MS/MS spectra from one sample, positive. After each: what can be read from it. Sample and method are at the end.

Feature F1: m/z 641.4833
57.070 <0.258> "C4H9+"
69.070 <0.026>
71.086 <0.237> "C5H11+"
73.065 <0.075> "C4H9O+"
85.101 <0.172> "C6H13+"
87.044 <0.082> "C4H7O2+"
89.060 <1.000> "C4H9O2+"
97.101 <0.025>
99.117 <0.020>
117.091 <0.056> "C6H13O2+"
133.086 <0.437> "C6H13O3+"
177.112 <0.081> "C8H17O4+"
447.347 <0.039>
ID: Likely formula C33H68O11 ([M+H]+, ion C33H69O11+). Likely class: Organooxygen compounds. Confidence 0.99. RT = 7.4 min.
Chance of each structure for C33H68O11 [M+H]+: C13-Alcohol-10-ethoxylate, CCCCCCCCCCCCCOCCOCCOCCOCCOCCOCCOCCOCCOCCOCCO 0.30; CC(C)CCCCCCCCCCOCCOCCOCCOCCOCCOCCOCCOCCOCCOCCO 0.07; not listed 0.63

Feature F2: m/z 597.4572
57.070 <0.243> "C4H9+"
69.070 <0.028>
71.086 <0.247> "C5H11+"
73.065 <0.082> "C4H9O+"
83.086 <0.025>
85.101 <0.168> "C6H13+"
87.044 <0.068> "C4H7O2+"
89.060 <1.000> "C4H9O2+"
97.101 <0.032>
107.070 <0.027>
111.117 <0.021>
117.091 <0.047> "C6H13O2+"
133.086 <0.427> "C6H13O3+"
177.112 <0.088> "C8H17O4+"
447.347 <0.036>
ID: Likely formula C31H64O10 ([M+H]+, ion C31H65O10+). Likely class: Organooxygen compounds. Confidence 0.99. RT = 7.4 min.
Chance of each structure for C31H64O10 [M+H]+: CCCCCCCCCCCCCOCCOCCOCCOCCOCCOCCOCCOCCOCCO 0.29; CC(C)CCCCCCCCCCOCCOCCOCCOCCOCCOCCOCCOCCOCCO 0.06; CCCCCCCCCCC(C)COCCOCCOCCOCCOCCOCCOCCOCCOCCO 0.03; not listed 0.62

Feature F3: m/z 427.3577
55.055 <0.043> "C4H7+"
57.070 <0.131> "C4H9+"
69.070 <0.167> "C5H9+"
71.086 <0.092> "C5H11+"
81.070 <0.094> "C6H9+"
83.086 <0.113> "C6H11+"
85.101 <0.048> "C6H13+"
89.060 <0.078>
93.070 <0.033>
95.086 <0.105> "C7H11+"
97.101 <0.069> "C7H13+"
107.086 <0.035>
109.101 <0.057> "C8H13+"
111.117 <0.047> "C8H15+"
121.102 <0.037>
133.102 <0.039>
147.117 <0.034>
149.096 <0.092> "C10H13O+"
149.133 <0.031>
165.091 <1.000> "C10H13O2+"
166.095 <0.060>
177.092 <0.037>
189.091 <0.155> "C12H13O2+"
189.128 <0.037>
191.107 <0.068> "C12H15O2+"
203.107 <0.478> "C13H15O2+"
205.122 <0.048> "C13H17O2+"
217.123 <0.048> "C14H17O2+"
231.139 <0.051> "C15H19O2+"
245.154 <0.035>
427.357 <0.200> "C29H47O2+ (precursor)"
ID: Composition C29H47O2+; not identified further. Likely class: Prenol lipids. Confidence 0.98. RT = 7.6 min

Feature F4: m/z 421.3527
57.070 <0.213> "C4H9+"
71.086 <0.232> "C5H11+"
73.065 <0.022>
85.101 <0.135> "C6H13+"
89.060 <1.000>
90.063 <0.020>
107.070 <0.033>
133.086 <0.464>
151.097 <0.037>
177.112 <0.065>
195.123 <0.033>
239.149 <0.121> "C10H23O6+"
ID: Likely formula C23H48O6 ([M+H]+, ion C23H49O6+). Likely class: Organooxygen compounds. Confidence 0.99. RT = 7.6 min.
Chance of each structure for C23H48O6 [M+H]+: 2-[2-[2-[2-(2-tridecoxyethoxy)ethoxy]ethoxy]ethoxy]ethanol, CCCCCCCCCCCCCOCCOCCOCCOCCOCCO 0.48; not listed 0.52

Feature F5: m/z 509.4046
57.071 <0.315> "C4H9+"
69.071 <0.038>
71.086 <0.410> "C5H11+"
73.029 <0.034>
83.085 <0.043> "C6H11+"
85.101 <0.305> "C6H13+"
89.060 <1.000>
95.085 <0.049> "C7H11+"
97.102 <0.028>
109.102 <0.032>
133.086 <0.517>
143.010 <0.029>
147.116 <0.027>
177.113 <0.111>
227.202 <0.054> "C14H27O2+"
356.297 <0.027>
447.349 <0.055>
464.805 <0.028>
ID: Likely formula C27H56O8 ([M+H]+, ion C27H57O8+). Likely class: Organooxygen compounds. Confidence 0.97. RT = 7.6 min.
Chance of each structure for C27H56O8 [M+H]+: CCCCCCCCCCCCCOCCOCCOCCOCCOCCOCCOCCO 0.30; CC(C)CCCCCCCCCCOCCOCCOCCOCCOCCOCCOCCO 0.10; not listed 0.60

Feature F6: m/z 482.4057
57.070 <0.282> "C4H9+"
69.070 <0.025>
71.086 <0.271> "C5H11+"
73.065 <0.030>
85.101 <0.186> "C6H13+"
89.060 <1.000>
95.086 <0.022>
97.102 <0.031>
99.117 <0.022>
109.101 <0.023>
125.097 <0.023>
133.086 <0.466>
166.122 <0.022>
177.112 <0.125>
239.149 <0.026>
283.175 <0.176> "C12H27O7+"
447.349 <0.072>
465.381 <0.062> "C25H53O7+"
ID: Likely formula C25H52O7 ([M+NH4]+, ion C25H56NO7+). Likely class: Organooxygen compounds. Confidence 0.98. RT = 7.6 min.
Chance of each structure for C25H52O7 [M+NH4]+: CCCCCCCCCCCCCOCCOCCOCCOCCOCCOCCO 0.30; CC(C)CCCCCCCCCCOCCOCCOCCOCCOCCOCCO 0.11; not listed 0.59

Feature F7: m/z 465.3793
57.070 <0.336> "C4H9+"
59.050 <0.023>
69.070 <0.033>
71.086 <0.367> "C5H11+"
73.029 <0.025>
73.065 <0.024>
85.101 <0.234> "C6H13+"
87.044 <0.036>
89.060 <1.000>
95.086 <0.038>
99.117 <0.023>
133.086 <0.393>
177.112 <0.100>
239.150 <0.028>
283.175 <0.037>
322.843 <0.020>
447.348 <0.069>
ID: Likely formula C25H52O7 ([M+H]+, ion C25H53O7+). Likely class: Organooxygen compounds. Confidence 0.97. RT = 7.6 min.
Chance of each structure for C25H52O7 [M+H]+: CCCCCCCCCCCCCOCCOCCOCCOCCOCCOCCO 0.30; CC(C)CCCCCCCCCCOCCOCCOCCOCCOCCOCCO 0.12; not listed 0.58

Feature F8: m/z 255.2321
57.034 <0.171> "C3H5O+"
57.070 <0.868> "C4H9+"
67.054 <0.232> "C5H7+"
69.070 <1.000> "C5H9+"
71.086 <0.855> "C5H11+"
73.889 <0.164>
81.070 <0.443> "C6H9+"
83.086 <0.405> "C6H11+"
88.076 <0.246>
93.070 <0.204> "C7H9+"
95.086 <0.772> "C7H11+"
97.101 <0.415> "C7H13+"
102.092 <0.217>
107.086 <0.308> "C8H11+"
109.101 <0.430> "C8H13+"
111.117 <0.221> "C8H15+"
115.076 <0.216> "C6H11O2+"
121.101 <0.375> "C9H13+"
135.117 <0.268> "C10H15+"
149.133 <0.344>
163.148 <0.200>
214.983 <0.227>
219.210 <0.322> "C16H27+"
237.221 <0.234> "C16H29O+"
255.233 <0.627> "C16H31O2+ (precursor)"
ID: Composition C16H31O2+; not identified further. Likely class: Fatty Acyls. Confidence 1.00. RT = 7.7 min

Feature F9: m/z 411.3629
57.070 <0.029> "C4H9+"
67.055 <0.017> "C5H7+"
69.070 <0.034> "C5H9+"
71.086 <0.033> "C5H11+"
79.054 <0.020> "C6H7+"
81.070 <0.300> "C6H9+"
83.086 <0.024> "C6H11+"
85.101 <0.021> "C6H13+"
93.070 <0.035> "C7H9+"
95.086 <0.063> "C7H11+"
97.101 <0.018> "C7H13+"
105.070 <0.016> "C8H9+"
107.049 <0.063> "C7H7O+"
107.086 <0.037> "C8H11+"
109.101 <0.033> "C8H13+"
111.117 <0.013> "C8H15+"
119.085 <0.013> "C9H11+"
121.101 <0.022> "C9H13+"
123.117 <0.017> "C9H15+"
131.086 <0.012>
133.101 <0.017> "C10H13+"
135.117 <0.028> "C10H15+"
137.133 <0.009>
145.101 <0.023> "C11H13+"
147.117 <0.014> "C11H15+"
149.133 <0.021> "C11H17+"
157.102 <0.057> "C12H13+"
159.117 <0.015> "C12H15+"
163.148 <0.018> "C12H19+"
171.117 <0.012> "C13H15+"
175.112 <0.010>
177.165 <0.013> "C13H21+"
183.117 <0.009>
211.148 <0.009>
393.353 <0.021> "C29H45+"
411.363 <1.000> "C29H47O+ (precursor)"
ID: Composition C29H47O+; not identified further. Likely class: Steroids and steroid derivatives. Confidence 1.00. RT = 7.8 min

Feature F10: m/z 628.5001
57.070 <0.250> "C4H9+"
59.050 <0.065>
69.070 <0.025> "C5H9+"
71.086 <0.271> "C5H11+"
73.065 <0.075> "C4H9O+"
83.086 <0.033> "C6H11+"
85.101 <0.229> "C6H13+"
87.044 <0.078> "C4H7O2+"
89.060 <1.000> "C4H9O2+"
97.101 <0.025> "C7H13+"
103.075 <0.075>
117.091 <0.068> "C6H13O2+"
133.086 <0.494> "C6H13O3+"
177.113 <0.127> "C8H17O4+"
447.348 <0.032>
ID: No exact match. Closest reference: Polidocanol, CCCCCCCCCCCCOCCOCCOCCOCCOCCOCCOCCOCCOCCO ([M+NH4]+ 600.4681), shifted by +28.0313 (+C2H4). Likely C32H66O10, observed as [M+NH4]+. Reads as C2H4 more (chain two carbons longer, or two methyls). The scaffold is a hypothesis. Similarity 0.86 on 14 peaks. RT = 7.8 min

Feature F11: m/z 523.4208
55.055 <0.021>
57.070 <0.427> "C4H9+"
59.050 <0.097> "C3H7O+"
69.070 <0.043> "C5H9+"
70.038 <0.022>
70.052 <0.023>
71.086 <0.452> "C5H11+"
73.065 <0.049> "C4H9O+"
81.070 <0.039>
83.086 <0.050> "C6H11+"
85.102 <0.215> "C6H13+"
87.044 <0.291> "C4H7O2+"
89.060 <1.000>
97.101 <0.061> "C7H13+"
103.076 <0.107> "C5H11O2+"
117.091 <0.049> "C6H13O2+"
133.086 <0.443>
149.059 <0.032>
177.113 <0.043>
203.955 <0.028>
247.900 <0.027>
ID: Composition C28H59O8+; not identified further. Likely class: Organooxygen compounds. Confidence 0.99. RT = 7.9 min

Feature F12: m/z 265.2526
55.055 <0.229> "C4H7+"
57.034 <0.023> "C3H5O+"
57.071 <0.213> "C4H9+"
67.055 <0.211> "C5H7+"
69.070 <0.487> "C5H9+"
71.050 <0.044> "C4H7O+"
71.086 <0.183> "C5H11+"
79.055 <0.102> "C6H7+"
81.070 <0.549> "C6H9+"
83.049 <0.024>
83.086 <0.432> "C6H11+"
85.101 <0.077> "C6H13+"
93.070 <0.191> "C7H9+"
95.086 <0.607> "C7H11+"
97.065 <0.121> "C6H9O+"
97.101 <0.438> "C7H13+"
107.086 <0.242> "C8H11+"
109.101 <0.431> "C8H13+"
111.081 <0.100> "C7H11O+"
111.117 <0.230> "C8H15+"
121.101 <0.459> "C9H13+"
123.117 <0.203> "C9H15+"
125.097 <0.079> "C8H13O+"
135.117 <0.473> "C10H15+"
137.133 <0.077> "C10H17+"
139.112 <0.027> "C9H15O+"
149.133 <0.277> "C11H17+"
151.148 <0.093> "C11H19+"
163.149 <0.145> "C12H19+"
165.164 <0.035> "C12H21+"
167.143 <0.024>
177.164 <0.084> "C13H21+"
191.180 <0.031> "C14H23+"
246.230 <0.024>
247.243 <0.526> "C18H31+"
265.253 <1.000> "C18H33O+ (precursor)"
ID: FA 18:1, C18H34O2, [M+H-H2O]+ (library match). Belongs to fatty acid. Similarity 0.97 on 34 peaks. RT = 8.0 min

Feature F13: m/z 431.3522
57.070 <0.345> "C4H9+"
67.055 <0.089> "C5H7+"
69.070 <0.476> "C5H9+"
71.086 <0.409> "C5H11+"
81.070 <1.000> "C6H9+"
83.086 <0.106> "C6H11+"
85.101 <0.343> "C6H13+"
89.060 <0.265>
93.070 <0.241> "C7H9+"
95.086 <0.667> "C7H11+"
97.101 <0.244> "C7H13+"
107.086 <0.343> "C8H11+"
109.101 <0.368> "C8H13+"
111.081 <0.133> "C7H11O+"
111.117 <0.209> "C8H15+"
121.101 <0.344> "C9H13+"
123.117 <0.119> "C9H15+"
131.085 <0.094> "C10H11+"
133.101 <0.286> "C10H13+"
135.117 <0.610> "C10H15+"
145.101 <0.103> "C11H13+"
147.117 <0.120> "C11H15+"
149.133 <0.361> "C11H17+"
152.079 <0.085>
159.117 <0.084> "C12H15+"
163.149 <0.320> "C12H19+"
171.116 <0.093> "C13H15+"
175.148 <0.089> "C13H19+"
177.164 <0.273> "C13H21+"
187.148 <0.128> "C14H19+"
191.180 <0.087> "C14H23+"
213.164 <0.107> "C16H21+"
275.272 <0.395>
367.337 <0.296> "C27H43+"
385.348 <0.275> "C27H45O+"
413.341 <0.235> "C28H45O2+"
ID: Composition C28H47O3+; not identified further. Confidence 1.00. RT = 8.1 min

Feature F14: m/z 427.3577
55.055 <0.038>
57.070 <0.055> "C4H9+"
69.070 <0.243> "C5H9+"
71.086 <0.035>
81.070 <0.073> "C6H9+"
83.086 <0.112> "C6H11+"
95.086 <0.065> "C7H11+"
97.101 <0.077> "C7H13+"
107.086 <0.021>
109.101 <0.051> "C8H13+"
111.117 <0.040> "C8H15+"
123.117 <0.025>
149.096 <0.080> "C10H13O+"
163.112 <0.066> "C11H15O+"
165.091 <1.000> "C10H13O2+"
166.095 <0.039>
175.112 <0.034>
177.091 <0.069> "C11H13O2+"
191.107 <0.081> "C12H15O2+"
203.107 <0.058> "C13H15O2+"
203.143 <0.023>
205.123 <0.114> "C13H17O2+"
219.138 <0.025>
427.356 <0.069> "C29H47O2+ (precursor)"
ID: Composition C29H47O2+; not identified further. Likely class: Prenol lipids. Confidence 0.99. RT = 8.1 min

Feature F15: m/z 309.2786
55.055 <0.205> "C4H7+"
57.070 <0.060> "C4H9+"
67.055 <0.104> "C5H7+"
69.070 <0.309> "C5H9+"
71.086 <0.042> "C5H11+"
73.029 <0.048>
79.055 <0.037> "C6H7+"
81.070 <0.157> "C6H9+"
83.086 <0.187> "C6H11+"
85.065 <0.009> "C5H9O+"
85.101 <0.011> "C6H13+"
93.070 <0.049> "C7H9+"
95.086 <0.158> "C7H11+"
97.065 <0.014> "C6H9O+"
97.101 <0.145> "C7H13+"
99.044 <0.067>
107.086 <0.040> "C8H11+"
109.101 <0.073> "C8H13+"
111.080 <0.016> "C7H11O+"
111.117 <0.032> "C8H15+"
119.086 <0.014> "C9H11+"
121.101 <0.059> "C9H13+"
123.081 <0.012>
123.117 <0.031> "C9H15+"
125.096 <0.008> "C8H13O+"
133.101 <0.009> "C10H13+"
135.117 <0.040> "C10H15+"
139.112 <0.010> "C9H15O+"
149.133 <0.008> "C11H17+"
154.867 <0.006>
309.279 <1.000> "C20H37O2+ (precursor)"
ID: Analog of FA 22:1; mass difference -30.0470, -C2H6. Ion C20H37O2+, neutral C20H36O2. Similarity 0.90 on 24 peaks. RT = 8.4 min

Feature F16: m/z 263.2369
57.070 <0.225> "C4H9+"
59.050 <0.039> "C3H7O+"
67.055 <0.316> "C5H7+"
69.070 <0.115> "C5H9+"
71.086 <0.317> "C5H11+"
79.055 <0.147> "C6H7+"
81.070 <0.480> "C6H9+"
83.086 <0.110> "C6H11+"
91.055 <0.168> "C7H7+"
93.070 <0.160> "C7H9+"
95.086 <0.551> "C7H11+"
97.065 <0.042> "C6H9O+"
97.101 <0.054> "C7H13+"
99.081 <0.105> "C6H11O+"
105.070 <0.115> "C8H9+"
107.086 <0.218> "C8H11+"
109.065 <0.039> "C7H9O+"
109.101 <0.401> "C8H13+"
119.086 <0.168> "C9H11+"
121.101 <0.266> "C9H13+"
123.117 <0.168> "C9H15+"
133.101 <0.316> "C10H13+"
135.117 <0.157> "C10H15+"
137.096 <0.036> "C9H13O+"
137.133 <0.106> "C10H17+"
141.128 <0.148> "C9H17O+"
147.117 <0.238> "C11H15+"
149.133 <0.128> "C11H17+"
161.133 <0.140> "C12H17+"
163.149 <0.146> "C12H19+"
165.164 <0.036> "C12H21+"
175.149 <0.117> "C13H19+"
189.164 <0.046> "C14H21+"
245.227 <0.550> "C18H29+"
246.230 <0.046>
263.238 <1.000> "C18H31O+ (precursor)"
ID: Composition C18H31O+; not identified further. Likely class: Fatty Acyls. Confidence 1.00. RT = 8.5 min

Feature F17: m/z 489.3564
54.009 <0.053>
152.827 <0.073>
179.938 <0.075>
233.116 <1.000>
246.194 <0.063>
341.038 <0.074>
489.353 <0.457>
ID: Not annotated. RT = 9.1 min

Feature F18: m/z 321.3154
55.055 <0.194> "C4H7+"
57.034 <0.022>
57.070 <0.201> "C4H9+"
58.060 <0.016>
59.050 <0.023> "C3H7O+"
67.055 <0.156> "C5H7+"
69.070 <0.564> "C5H9+"
71.050 <0.024> "C4H7O+"
71.086 <0.185> "C5H11+"
79.055 <0.030> "C6H7+"
81.070 <0.371> "C6H9+"
83.086 <0.514> "C6H11+"
85.065 <0.026> "C5H9O+"
85.102 <0.088> "C6H13+"
89.883 <0.019>
93.070 <0.038> "C7H9+"
95.086 <0.453> "C7H11+"
97.066 <0.020>
97.102 <0.391> "C7H13+"
99.081 <0.043> "C6H11O+"
107.086 <0.082> "C8H11+"
109.101 <0.323> "C8H13+"
111.081 <0.042> "C7H11O+"
111.117 <0.239> "C8H15+"
121.101 <0.153> "C9H13+"
123.117 <0.158> "C9H15+"
125.096 <0.023> "C8H13O+"
125.133 <0.038> "C9H17+"
126.154 <0.020>
135.117 <0.167> "C10H15+"
137.133 <0.048> "C10H17+"
149.133 <0.130> "C11H17+"
163.148 <0.037> "C12H19+"
172.805 <0.020>
303.305 <0.224> "C22H39+"
321.316 <1.000> "C22H41O+ (precursor)"
ID: Composition C22H41O+; not identified further. Likely class: Fatty Acyls. Confidence 1.00. RT = 9.1 min

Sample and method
Sample origin: Homo sapiens
Acquired on: Q Exactive
Sample metadata: material: feces; swab type: S2; extract: 50% ethanol; method: C18 RP-UHPLC Q Exactive positive
Project: Mass Spectrometric Assessment of Swabs Used for Sample Collection
